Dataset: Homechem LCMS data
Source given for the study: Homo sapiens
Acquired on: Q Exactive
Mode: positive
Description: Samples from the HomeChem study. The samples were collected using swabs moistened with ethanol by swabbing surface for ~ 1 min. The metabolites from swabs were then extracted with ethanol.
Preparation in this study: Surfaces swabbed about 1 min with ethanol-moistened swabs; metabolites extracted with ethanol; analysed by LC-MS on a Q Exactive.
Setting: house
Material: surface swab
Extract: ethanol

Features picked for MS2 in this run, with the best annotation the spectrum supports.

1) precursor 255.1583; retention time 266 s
strong (>30%): 227.1270 [C12H19O4+ loss of C2H4] 191.1058 [C12H15O2+ loss of C2H8O2] 181.1217 [C11H17O2+ loss of C3H6O2] 163.1113 [C11H15O+ loss of C3H8O3] 153.1271 [C10H17O+] 135.1165 [C10H15+] 111.0804 [C7H11O+] 111.0439 [C6H7O2+] 93.0698 [C7H9+] 83.0490 [C5H7O+]
Annotation: Likely formula C14H22O4 ([M+H]+, ion C14H23O4+).
Chance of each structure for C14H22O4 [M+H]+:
- ethyl 7-(3-hydroxy-5-oxocyclopenten-1-yl)heptanoate, CCOC(=O)CCCCCCC1=CC(O)CC1=O: 10%
- ethyl 7-(2,5-dioxocyclopentyl)heptanoate, CCOC(=O)CCCCCCC1C(=O)CCC1=O: 10%
- none of these: 80%

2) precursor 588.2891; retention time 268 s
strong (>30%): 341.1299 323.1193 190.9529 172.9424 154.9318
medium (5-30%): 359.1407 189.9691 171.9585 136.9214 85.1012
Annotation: No annotation.

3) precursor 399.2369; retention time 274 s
strong (>30%): 399.2371 [C21H35O7+ precursor] 189.1117 [C9H17O4+] 125.0958 [C8H13O+] 109.1010 [C8H13+] 97.1010 [C7H13+]
medium (5-30%): 227.1269 [C12H19O4+] 173.1169 [C9H17O3+] 107.0853 [C8H11+] 83.0855 [C6H11+] 81.0698 [C6H9+]
Annotation: Ion formula C21H35O7+; adduct and structure open.

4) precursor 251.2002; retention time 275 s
strong (>30%): 251.2000 [C16H27O2+ precursor] 147.1165 [C11H15+] 121.1009 [C9H13+] 109.1010 [C8H13+] 95.0853 [C7H11+] 93.0697 [C7H9+] 81.0699 [C6H9+]
medium (5-30%): 233.1895 [C16H25O+ loss of H2O] 107.0853 [C8H11+] 79.0542 [C6H7+]
Annotation: Ion formula C16H27O2+; adduct and structure open.

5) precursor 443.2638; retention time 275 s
strong (>30%): 425.2553 227.1273 [C12H19O4+] 217.1430 [C11H21O4+] 163.1114 [C11H15O+] 135.1165 [C10H15+] 125.0957 [C8H13O+] 107.0853 [C8H11+]
medium (5-30%): 145.1008 [C11H13+] 97.1009 [C7H13+] 95.0854 [C7H11+]
Annotation: Likely formula C23H38O8 ([M+H]+, ion C23H39O8+).

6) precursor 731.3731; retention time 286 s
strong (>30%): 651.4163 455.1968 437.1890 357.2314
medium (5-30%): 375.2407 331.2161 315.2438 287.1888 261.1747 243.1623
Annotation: No confident match or formula.

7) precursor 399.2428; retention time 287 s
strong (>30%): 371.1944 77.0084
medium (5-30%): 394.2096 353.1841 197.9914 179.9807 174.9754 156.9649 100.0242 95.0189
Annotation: No confident match or formula.

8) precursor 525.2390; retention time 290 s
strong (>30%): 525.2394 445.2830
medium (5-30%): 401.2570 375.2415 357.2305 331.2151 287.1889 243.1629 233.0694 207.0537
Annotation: Unknown.
